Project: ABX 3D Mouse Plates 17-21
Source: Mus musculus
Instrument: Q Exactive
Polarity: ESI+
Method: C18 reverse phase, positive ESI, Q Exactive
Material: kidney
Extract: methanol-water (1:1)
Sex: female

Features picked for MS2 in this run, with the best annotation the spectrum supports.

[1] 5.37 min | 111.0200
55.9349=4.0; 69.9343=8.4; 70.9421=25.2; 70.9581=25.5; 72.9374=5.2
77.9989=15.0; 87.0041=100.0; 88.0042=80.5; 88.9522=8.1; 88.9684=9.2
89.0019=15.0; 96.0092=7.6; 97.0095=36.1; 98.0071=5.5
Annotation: No confident match or formula.

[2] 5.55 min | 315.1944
71.0493=6.1 = C4H7O+; 71.0858=52.6 = C5H11+; 91.0539=8.8 = C7H7+; 93.0698=7.4 = C7H9+; 95.0858=8.0 = C7H11+
99.0803=43.3 = C6H11O+; 105.0697=7.7 = C8H9+; 107.0491=17.3 = C7H7O+; 109.0646=8.5 = C7H9O+; 117.0696=10.3 = C9H9+
119.0853=7.4 = C9H11+; 123.0806=9.4 = C8H11O+; 131.0855=10.3 = C10H11+; 133.0647=35.2 = C9H9O+; 135.0805=6.9 = C9H11O+
143.0859=10.7 = C11H11+; 145.0645=9.9 = C10H9O+; 147.0803=6.8 = C10H11O+; 149.0961=10.4 = C10H13O+; 151.1115=8.9 = C10H15O+
157.1013=6.5 = C12H13+; 165.0900=6.4 = C10H13O2+; 175.0747=7.2 = C11H11O2+; 177.1268=6.4 = C12H17O+; 181.1012=6.2 = C14H13+
199.1118=8.4 = C14H15O+; 201.0909=18.3 = C13H13O2+; 201.1272=8.1 = C14H17O+; 213.1272=8.1 = C15H17O+; 217.1221=21.1 = C14H17O2+ (C6H10O lost)
219.1384=10.7 = C14H19O2+ (C6H8O lost); 231.1382=67.0 = C15H19O2+ (C5H8O lost); 241.1953=6.2 = C18H25+ (C2H2O3 lost); 255.1742=6.6 = C18H23O+ (C2H4O2 lost); 297.1852=24.8 = C20H25O2+ (H2O lost)
315.1947=100.0 = C20H27O3+ (precursor)
Annotation: The ion is C20H27O3+.

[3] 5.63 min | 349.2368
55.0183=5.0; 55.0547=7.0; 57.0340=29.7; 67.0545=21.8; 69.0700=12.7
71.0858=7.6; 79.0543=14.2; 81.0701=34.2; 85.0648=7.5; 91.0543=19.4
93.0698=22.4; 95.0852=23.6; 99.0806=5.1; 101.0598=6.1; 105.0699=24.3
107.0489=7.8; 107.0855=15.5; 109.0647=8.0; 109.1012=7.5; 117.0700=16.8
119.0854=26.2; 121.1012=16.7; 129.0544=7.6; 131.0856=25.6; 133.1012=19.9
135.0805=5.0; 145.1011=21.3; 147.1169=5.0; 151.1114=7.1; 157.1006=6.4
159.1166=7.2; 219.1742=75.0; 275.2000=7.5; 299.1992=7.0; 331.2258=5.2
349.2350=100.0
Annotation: Unassigned.

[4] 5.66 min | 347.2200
55.0184=2.9 = C3H3O+; 55.0548=2.7 = C4H7+; 67.0547=3.4 = C5H7+; 71.0856=13.9 = C5H11+; 79.0543=3.1 = C6H7+
81.0701=4.6 = C6H9+; 85.0647=2.1 = C5H9O+; 91.0545=3.7 = C7H7+; 93.0702=2.4 = C7H9+; 95.0859=2.2 = C7H11+
99.0803=7.0 = C6H11O+; 101.0596=18.2 = C5H9O2+; 104.0064=2.0; 105.0701=3.1 = C8H9+; 107.0489=2.6 = C7H7O+
117.0697=4.0 = C9H9+; 119.0853=2.0 = C9H11+; 121.0645=3.0 = C8H9O+; 125.0959=3.0 = C8H13O+; 129.0546=9.8 = C6H9O3+
129.0699=2.0 = C10H9+; 131.0859=2.8 = C10H11+; 145.1015=2.5 = C11H13+; 161.0957=2.4 = C11H13O+; 189.0905=2.1 = C12H13O2+
201.0918=2.9 = C13H13O2+; 217.1223=2.3 = C14H17O2+; 297.1851=7.3 = C20H25O2+ (CH6O2 lost); 315.1962=4.2 = C20H27O3+ (CH4O lost); 329.2094=3.5
347.2194=100.0 = C21H31O4+ (precursor)
Annotation: The ion is C21H31O4+.

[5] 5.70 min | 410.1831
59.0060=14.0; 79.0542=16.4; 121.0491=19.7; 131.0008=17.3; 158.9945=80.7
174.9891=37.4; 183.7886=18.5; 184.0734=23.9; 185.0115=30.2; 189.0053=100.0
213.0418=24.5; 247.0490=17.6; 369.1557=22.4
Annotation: No confident match or formula.

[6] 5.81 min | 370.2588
60.0448=4.8 = C2H6NO+; 60.0812=6.3 = C3H10N+; 67.0544=4.5 = C5H7+; 69.0703=4.3 = C5H9+; 71.0856=4.3 = C5H11+
81.0699=5.9 = C6H9+; 85.0284=100.0 = C4H5O2+; 93.0699=9.4 = C7H9+; 95.0856=6.7 = C7H11+; 97.0655=4.1 = C6H9O+
97.1013=7.0 = C7H13+; 99.0804=5.7 = C6H11O+; 107.0857=17.1 = C8H11+; 147.1169=4.4 = C11H15+; 194.1528=4.5
204.1385=5.5; 209.1885=4.8; 210.1485=8.6 = C12H20NO2+; 222.1490=20.2 = C13H20NO2+; 226.1431=5.5 = C12H20NO3+
240.1600=8.4 = C13H22NO3+; 259.2049=8.8 = C18H27O+; 276.2316=16.5 = C18H30NO+ (C2H6O4 lost); 277.2157=22.8 = C18H29O2+ (C2H7NO3 lost); 282.1697=51.9 = C15H24NO4+ (C5H12O lost)
294.2132=6.5; 294.2424=49.7 = C18H32NO2+ (C2H4O3 lost); 309.2603=9.9; 311.2215=16.7 = C18H31O4+ (C2H5NO lost); 370.2551=30.7 = C20H36NO5+ (precursor)
Annotation: [M+H]+ of CAR 13:2;O, C20H35NO5 (rule-based lipid annotation). The places of the oxygens and of any double bond are not determined.

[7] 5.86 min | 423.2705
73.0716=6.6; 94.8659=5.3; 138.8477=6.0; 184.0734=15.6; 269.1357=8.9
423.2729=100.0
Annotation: No confident match or formula.

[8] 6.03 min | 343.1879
57.0704=4.0 = C4H9+; 79.9446=4.2; 81.0700=10.3 = C6H9+; 95.0852=5.7 = C7H11+; 132.8379=5.9
133.1011=6.3 = C10H13+; 185.9435=5.8; 205.0858=5.0 = C12H13O3+; 253.0126=5.9; 282.2792=8.0
343.1882=100.0 = C19H28NaO4+ (precursor)
Annotation: The ion is C19H28NaO4+. This ion alone may not settle the call.

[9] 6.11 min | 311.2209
55.0182=6.8; 55.0547=13.0 = C4H7+; 67.0545=19.1 = C5H7+; 69.0700=13.7 = C5H9+; 71.0859=6.8 = C5H11+
79.0542=6.4 = C6H7+; 81.0700=21.0 = C6H9+; 83.0856=17.4 = C6H11+; 86.0964=5.2; 93.0699=16.1 = C7H9+
95.0855=23.9 = C7H11+; 97.1012=12.5 = C7H13+; 99.0804=11.3 = C6H11O+; 107.0855=13.8 = C8H11+; 109.1014=14.3 = C8H13+
111.0805=23.2 = C7H11O+; 121.1008=13.3 = C9H13+; 125.0964=6.7 = C8H13O+; 133.1013=4.7; 135.1167=5.5 = C10H15+
137.0968=4.5 = C9H13O+; 151.1115=6.3 = C10H15O+; 155.1068=12.1 = C9H15O2+; 163.1113=4.6 = C11H15O+; 275.2006=6.4 = C18H27O2+ (2 H2O lost)
293.2104=100.0 = C18H29O3+ (H2O lost); 294.2117=4.5; 311.2205=20.2 = C18H31O4+ (precursor)
Annotation: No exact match. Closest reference: 8-hydroxy-8-(3-octyloxiran-2-yl)octanoic acid, CCCCCCCCC1OC1C(O)CCCCCCC(=O)O ([M+H-H2O]+ 297.2424), shifted by +13.9793 (+O -H2). (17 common, 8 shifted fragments) That gives C18H31O4+. The scaffold is a hypothesis.

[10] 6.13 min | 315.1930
54.0606=3.0; 57.0703=5.8 = C4H9+; 69.8842=2.9; 71.0862=3.5 = C5H11+; 95.0857=3.9 = C7H11+
116.8525=3.7; 131.0852=3.7 = C10H11+; 133.0650=3.6 = C9H9O+; 143.0860=3.5 = C11H11+; 173.0809=3.4
185.1332=5.1 = C14H17+; 268.2697=3.6; 315.1933=100.0 = C18H28NaO3+ (precursor)
Annotation: The ion is C18H28NaO3+. This ion alone may not settle the call.

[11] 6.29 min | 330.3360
53.0678=1.5; 57.0704=2.4 = C4H9+; 67.0547=2.6 = C5H7+; 70.0651=1.8; 88.0759=7.2
106.0858=3.3; 131.0848=1.7; 147.0800=1.7; 151.9741=1.7; 161.0345=1.9
312.3251=4.0 = C20H42NO+ (H2O lost); 313.2168=3.0; 330.3362=100.0 = C20H44NO2+ (precursor)
Annotation: The ion is C20H44NO2+. Class: Fatty Acyls.

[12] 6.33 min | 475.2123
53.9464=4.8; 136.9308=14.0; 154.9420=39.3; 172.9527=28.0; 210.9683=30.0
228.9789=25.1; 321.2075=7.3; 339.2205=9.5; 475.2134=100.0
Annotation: Unknown.
